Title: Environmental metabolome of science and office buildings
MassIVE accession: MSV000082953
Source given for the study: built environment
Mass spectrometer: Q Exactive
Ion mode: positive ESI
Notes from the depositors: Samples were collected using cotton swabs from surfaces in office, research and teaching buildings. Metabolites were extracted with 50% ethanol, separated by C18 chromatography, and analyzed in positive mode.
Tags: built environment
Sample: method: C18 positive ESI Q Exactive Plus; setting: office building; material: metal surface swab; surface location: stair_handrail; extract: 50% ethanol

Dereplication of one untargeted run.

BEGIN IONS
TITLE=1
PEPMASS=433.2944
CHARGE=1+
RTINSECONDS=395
55.0545 12 C4H7+
57.0702 27 C4H9+
67.0543 16 C5H7+
69.0699 30 C5H9+
71.0855 31 C5H11+
81.0698 61 C6H9+
83.0855 30 C6H11+
89.0596 12
93.0699 16 C7H9+
95.0854 52 C7H11+
97.0648 14 C6H9O+
97.1011 21 C7H13+
101.0598 15 C5H9O2+
105.0699 12 C8H9+
107.0855 18 C8H11+
109.0647 15 C7H9O+
109.1011 27 C8H13+
111.0439 14 C6H7O2+
111.0804 15 C7H11O+
119.0854 19 C9H11+
121.1011 21 C9H13+
123.1166 13 C9H15+
125.0960 12 C8H13O+
129.0546 12 C6H9O3+
133.1010 13 C10H13+
135.1167 18 C10H15+
145.1012 14 C11H13+
159.1167 12 C12H15+
239.1065 37
257.1175 14
351.2670 13 C25H35O+
379.2590 17
397.2695 46
399.2761 13
415.2828 100 C26H39O4+
416.2853 22
END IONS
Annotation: Best ion formula, uncertain: C26H41O5+.

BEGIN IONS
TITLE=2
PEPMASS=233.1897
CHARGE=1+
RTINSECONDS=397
57.0701 3 C4H9+
67.0543 9 C5H7+
69.0699 3 C5H9+
79.0542 5 C6H7+
81.0698 13 C6H9+
85.0647 3 C5H9O+
91.0541 3 C7H7+
93.0698 8 C7H9+
95.0854 13 C7H11+
105.0698 4 C8H9+
107.0855 8 C8H11+
109.1011 10 C8H13+
111.0803 3 C7H11O+
117.0697 3 C9H9+
119.0854 6 C9H11+
121.1011 23 C9H13+
123.1167 8 C9H15+
131.0854 10 C10H11+
133.1011 12 C10H13+
135.1167 16 C10H15+
137.1324 3 C10H17+
145.1010 7 C11H13+
147.1167 8 C11H15+
149.0961 3 C10H13O+
149.1323 9 C11H17+
159.1166 9 C12H15+
161.1323 4 C12H17+
163.1115 3 C11H15O+
173.1324 6 C13H17+
175.1479 3 C13H19+
177.1273 3 C12H17O+
187.1480 3 C14H19+
205.1949 9 C15H25+
215.1792 47 C16H23+
216.1827 5
233.1898 100 C16H25O+ (precursor)
END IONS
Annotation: Ion formula C16H25O+; adduct and structure open.

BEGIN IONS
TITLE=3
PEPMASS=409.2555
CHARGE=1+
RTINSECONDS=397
57.0701 8 C4H9+
58.0735 1
59.0494 2 C3H7O+
67.0544 1 C5H7+
69.0699 2 C5H9+
71.0856 7 C5H11+
72.0889 1
73.0648 1 C4H9O+
81.0699 2 C6H9+
83.0855 2 C6H11+
85.1011 4 C6H13+
86.1043 1
87.0440 1 C4H7O2+
89.0596 19
90.0630 4
93.0698 1 C7H9+
95.0855 2 C7H11+
97.1011 1 C7H13+
101.0598 1 C5H9O2+
107.0854 1 C8H11+
109.1011 1 C8H13+
121.1011 1 C9H13+
123.1168 1 C9H15+
130.0862 1
133.0858 7
134.0891 3
135.1167 1 C10H15+
163.1113 1 C11H15O+
177.1124 1
227.1269 1 C12H19O4+
239.1488 1 C10H23O6+
240.1513 1
367.1085 1
373.2741 1
375.2512 1
409.2556 100 C21H38NaO6+ (precursor)
END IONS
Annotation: C21H38NaO6+; most likely C21H38O6 as [M+Na]+. No structure assigned. Class: Fatty Acyls. This ion alone may not settle the call.

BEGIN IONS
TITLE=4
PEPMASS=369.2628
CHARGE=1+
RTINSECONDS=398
55.0545 28 C4H7+
57.0701 14 C4H9+
59.0494 5 C3H7O+
67.0543 13 C5H7+
69.0699 18 C5H9+
70.0651 6
71.0855 11 C5H11+
81.0699 21 C6H9+
83.0491 27 C5H7O+
83.0854 23 C6H11+
85.1011 6 C6H13+
93.0698 9 C7H9+
95.0855 28 C7H11+
97.0648 8 C6H9O+
97.1011 14 C7H13+
101.0597 100 C5H9O2+
107.0854 9 C8H11+
109.1011 21 C8H13+
111.0440 97 C6H7O2+
111.0803 7 C7H11O+
111.1168 5 C8H15+
116.0705 9
121.1011 15 C9H13+
123.1167 12 C9H15+
125.0960 9 C8H13O+
129.0545 69 C6H9O3+
135.1167 18 C10H15+
139.1117 7 C9H15O+
147.0650 37 C6H11O4+
149.1324 13 C11H17+
153.1271 6 C10H17O+
163.1479 5 C12H19+
205.1949 26 C15H25+
223.2054 27 C15H27O+
241.2160 11 C15H29O2+
369.2638 7 C21H37O5+ (precursor)
END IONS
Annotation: Ion formula C21H37O5+; adduct and structure open.

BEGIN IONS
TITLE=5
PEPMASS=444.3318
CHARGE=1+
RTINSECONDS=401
57.0701 56 C4H9+
60.0446 12
67.0543 8 C5H7+
69.0699 15 C5H9+
71.0855 14 C5H11+
81.0698 18 C6H9+
83.0854 14 C6H11+
87.0440 10 C4H7O2+
89.0596 93
93.0699 9 C7H9+
95.0854 21 C7H11+
97.1012 12 C7H13+
101.0596 14 C5H9O2+
106.0498 15
107.0854 8 C8H11+
109.1011 13 C8H13+
111.0439 14 C6H7O2+
121.0647 56 C8H9O+
121.1010 9 C9H13+
129.0545 12 C6H9O3+
133.0858 57
135.1167 8 C10H15+
147.0653 10 C6H11O4+
147.0805 9 C10H11O+
165.0908 43 C10H13O2+
177.1122 13
195.1227 9 C8H19O5+
209.1171 17 C12H17O3+
233.1898 16 C16H25O+
277.2159 15
281.2466 9 C18H33O2+
315.1797 100 C16H27O6+
316.1833 10
363.3099 10 C20H43O5+
426.3219 10 C24H44NO5+
427.3057 36 C24H43O6+
END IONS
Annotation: Ion formula C24H46NO6+; adduct and structure open.

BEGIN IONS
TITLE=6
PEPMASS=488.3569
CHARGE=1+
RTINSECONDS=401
57.0701 51 C4H9+
67.0543 6 C5H7+
69.0699 8 C5H9+
71.0855 9 C5H11+
81.0699 10 C6H9+
83.0854 10 C6H11+
87.0439 9 C4H7O2+
89.0596 100
93.0698 12 C7H9+
95.0854 12 C7H11+
97.1012 8 C7H13+
101.0597 10 C5H9O2+
107.0854 7 C8H11+
109.1011 8 C8H13+
111.0440 7 C6H7O2+
121.0647 42 C8H9O+
121.1009 8 C9H13+
125.0959 7 C8H13O+
133.0858 65
135.1167 8 C10H15+
147.0804 10 C10H11O+
165.0908 36 C10H13O2+
175.0965 6 C8H15O4+
177.1122 22
185.0805 6 C9H13O4+
189.1121 7 C9H17O4+
203.0910 6 C9H15O5+
209.1168 14 C12H17O3+
233.1897 24 C16H25O+
277.2158 33
321.2429 6
359.2059 62 C18H31O7+
360.2096 7
453.2871 6
471.3313 50 C26H47O7+
472.3345 7
END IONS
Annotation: Ion formula C26H50NO7+; adduct and structure open.

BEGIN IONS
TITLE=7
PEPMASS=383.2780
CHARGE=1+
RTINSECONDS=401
55.0545 18 C4H7+
57.0701 41 C4H9+
67.0543 40 C5H7+
69.0699 52 C5H9+
79.0542 16 C6H7+
81.0698 63 C6H9+
83.0854 40 C6H11+
89.0596 28
93.0698 43 C7H9+
95.0854 52 C7H11+
97.0647 35 C6H9O+
97.1011 44 C7H13+
107.0854 35 C8H11+
109.1011 48 C8H13+
111.0803 18 C7H11O+
111.1167 20 C8H15+
121.0647 33
121.1010 69 C9H13+
125.0959 28 C8H13O+
133.0859 14
135.1167 59 C10H15+
139.1116 87 C9H15O+
149.1322 27 C11H17+
153.1272 39 C10H17O+
163.1478 17 C12H19+
165.0909 21
167.1428 15
189.1120 21
203.1275 100 C10H19O4+
217.1431 76 C11H21O4+
231.1585 23 C12H23O4+
245.1741 16
271.1537 34 C14H23O5+
347.2574 16
365.2690 15 C22H37O4+
383.2793 23 C22H39O5+ (precursor)
END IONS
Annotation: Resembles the [M+H-H2O]+ spectrum of FA 16:1 (m/z 237.2213); the precursor differs by +C6H10O4. (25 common, 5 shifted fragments) Ion formula C22H39O5+. The scaffold is a hypothesis.

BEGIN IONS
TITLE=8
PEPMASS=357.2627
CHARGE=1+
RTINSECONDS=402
55.0545 26 C4H7+
57.0337 17 C3H5O+
57.0701 58 C4H9+
67.0543 41 C5H7+
69.0699 32 C5H9+
71.0491 31 C4H7O+
71.0855 22 C5H11+
81.0698 55 C6H9+
83.0854 43 C6H11+
85.0647 28 C5H9O+
85.1011 17 C6H13+
89.0596 16
95.0854 100 C7H11+
97.1011 49 C7H13+
99.0803 14 C6H11O+
101.0596 62 C5H9O2+
109.1011 63 C8H13+
111.0439 66 C6H7O2+
111.1167 19 C8H15+
113.0596 16 C6H9O2+
113.0960 14 C7H13O+
121.0647 26 C8H9O+
121.1011 15 C9H13+
123.1166 35 C9H15+
125.0960 20 C8H13O+
129.0544 50 C6H9O3+
137.1324 16 C10H17+
147.0650 33 C6H11O4+
165.0909 20 C10H13O2+
189.1121 14 C9H17O4+
193.1949 34 C14H25+
211.2054 80 C14H27O+
226.2161 15
227.1275 51 C12H19O4+
229.2160 41 C14H29O2+
339.2524 16 C20H35O4+
END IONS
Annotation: Best ion formula, uncertain: C20H37O5+.

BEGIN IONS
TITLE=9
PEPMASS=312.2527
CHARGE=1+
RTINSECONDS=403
55.0545 6 C4H7+
57.0701 7 C4H9+
60.0446 25 C2H6NO+
67.0543 21 C5H7+
69.0699 16 C5H9+
71.0856 4 C5H11+
81.0698 12 C6H9+
83.0854 12 C6H11+
85.0647 10 C5H9O+
91.0541 76 C7H7+
93.0698 3 C7H9+
95.0490 5 C6H7O+
95.0854 21 C7H11+
97.1011 11 C7H13+
101.0597 7 C5H9O2+
107.0855 4 C8H11+
109.1011 11 C8H13+
111.1168 5 C8H15+
113.0596 15 C6H9O2+
114.1277 6 C7H16N+
119.0854 4 C9H11+
121.1011 5 C9H13+
123.1167 5 C9H15+
131.0702 9 C6H11O3+
133.1010 5 C10H13+
135.1166 5 C10H15+
137.1323 3 C10H17+
147.1166 4 C11H15+
149.0232 31
217.1948 7 C16H25+
235.2055 9 C16H27O+
252.2319 19 C16H30NO+
270.2425 45 C16H32NO2+
271.2470 4
294.2427 7 C18H32NO2+
312.2530 100 C18H34NO3+ (precursor)
END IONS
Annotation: Ion formula C18H34NO3+; adduct and structure open.

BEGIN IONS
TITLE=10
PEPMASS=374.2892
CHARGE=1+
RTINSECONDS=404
55.0545 36 C4H7+
57.0701 45 C4H9+
67.0543 42 C5H7+
69.0699 59 C5H9+
71.0491 23 C4H7O+
71.0855 27 C5H11+
81.0699 59 C6H9+
83.0854 83 C6H11+
85.0647 47 C5H9O+
95.0855 78 C7H11+
97.1012 50 C7H13+
101.0597 81 C5H9O2+
107.0855 20 C8H11+
109.1011 55 C8H13+
111.0440 66 C6H7O2+
111.0804 32 C7H11O+
111.1167 23 C8H15+
113.0597 23 C6H9O2+
119.0854 20 C9H11+
121.1010 25 C9H13+
123.1167 37 C9H15+
125.0960 19 C8H13O+
129.0545 46 C6H9O3+
129.0909 25 C7H13O2+
135.1167 21 C10H15+
137.1326 20 C10H17+
147.0650 28 C6H11O4+
157.0857 18 C8H13O3+
175.0967 32 C8H15O4+
193.1948 24 C14H25+
211.2055 100 C14H27O+
229.2160 51 C14H29O2+
321.2421 18 C20H33O3+
337.2744 23
339.2525 51 C20H35O4+
356.2804 25 C20H38NO4+
END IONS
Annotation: Ion formula C20H40NO5+; adduct and structure open.

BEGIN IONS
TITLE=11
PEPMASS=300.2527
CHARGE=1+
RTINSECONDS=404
57.0701 10 C4H9+
71.0855 7 C5H11+
72.0444 12 C3H6NO+
81.0698 4 C6H9+
85.1011 5 C6H13+
90.0549 100 C3H8NO2+
95.0854 8 C7H11+
109.1011 5 C8H13+
211.2054 9 C14H27O+
282.2424 22 C17H32NO2+
300.2532 8 C17H34NO3+ (precursor)
END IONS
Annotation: C17H34NO3+; most likely C17H33NO3 as [M+H]+. No structure assigned. Class: Carboxylic acids and derivatives.
Possible structures for C17H33NO3 [M+H]+ (probability): 3-(tetradecanoylamino)propanoic acid, CCCCCCCCCCCCCC(=O)NCCC(=O)O (37%) | not listed (63%)

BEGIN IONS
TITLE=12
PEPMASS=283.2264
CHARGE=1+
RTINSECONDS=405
57.0337 6 C3H5O+
57.0701 19 C4H9+
67.0543 11 C5H7+
69.0699 11 C5H9+
71.0855 20 C5H11+
79.0542 4 C6H7+
81.0698 24 C6H9+
83.0855 7 C6H11+
89.0596 5
93.0698 7 C7H9+
95.0854 24 C7H11+
97.1011 6 C7H13+
107.0854 6 C8H11+
109.1011 12 C8H13+
121.1010 13 C9H13+
123.1166 8 C9H15+
135.1167 8 C10H15+
141.1272 18 C9H17O+
169.1585 32 C11H21O+
183.1378 20 C11H19O2+
219.2106 7 C16H27+
237.2210 100 C16H29O+
238.2244 11
264.1954 5
265.2177 8
END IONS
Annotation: Ion formula C17H31O3+; adduct and structure open.
